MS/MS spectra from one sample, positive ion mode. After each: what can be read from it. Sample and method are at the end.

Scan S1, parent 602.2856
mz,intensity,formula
602.285,100,precursor
570.261,3,C32H31F3N7+ (CH4O lost)
584.275,3,C33H33F3N7+ (H2O lost)
251.074,2,
380.245,2,C22H30N5O+
572.255,1,
586.276,1,
571.262,1,
193.027,1,
320.133,1,
585.280,1,
Annotation: Ion C33H35F3N7O+; neutral C33H34F3N7O, RDBE 19; structure open. Observed at 2.4 min.

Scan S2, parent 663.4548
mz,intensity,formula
495.263,100,
551.327,71,C34H48O4P+
607.389,37,C38H56O4P+ (C4H8 lost)
496.266,35,
439.198,31,
552.330,22,
608.394,14,
663.455,10,precursor
440.202,10,
383.136,8,
553.331,4,
497.265,4,
609.402,3,
661.542,2,
Annotation: Level 2: Tris(2,4-di-tert-butylphenyl)phosphate | C42H63O4P | [M+H]+ | CC(C)(C)c1ccc(OP(=O)(Oc2ccc(C(C)(C)C)cc2C(C)(C)C)Oc2ccc(C(C)(C)C)cc2C(C)(C)C)c(C(C)(C)C)c1. Compound class: Organic phosphoric acids and derivatives. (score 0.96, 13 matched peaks). Observed at 7.9 min.

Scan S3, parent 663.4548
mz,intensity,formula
495.263,100,
551.327,57,C34H48O4P+
439.199,37,
496.264,36,
607.390,28,C38H56O4P+ (C4H8 lost)
552.329,23,
608.394,13,
440.203,11,
663.454,10,precursor
383.136,9,
497.272,5,
553.333,4,
609.395,4,
384.138,3,
363.166,2,
Annotation: Level 2: Tris(2,4-di-tert-butylphenyl)phosphate | C42H63O4P | [M+H]+ | CC(C)(C)c1ccc(OP(=O)(Oc2ccc(C(C)(C)C)cc2C(C)(C)C)Oc2ccc(C(C)(C)C)cc2C(C)(C)C)c(C(C)(C)C)c1. Class: Organic acids and derivatives / Organic phosphoric acids and derivatives. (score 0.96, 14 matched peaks). Observed at 8.0 min.

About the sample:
Organism: Moorena bouillonii
Acquired on: impact HD
Study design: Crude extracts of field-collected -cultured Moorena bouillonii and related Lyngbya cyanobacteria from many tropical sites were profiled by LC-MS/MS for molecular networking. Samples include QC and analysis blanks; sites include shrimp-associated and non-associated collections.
Latitude and longitude as deposited: 13.65 N, 144.85 E
Material: cyanobacterial biomass
Setting: Guam
Shrimp association: nonshrimp
Extract: dichloromethane-methanol (2:1)
Data set: Moorena bouillonii extracts
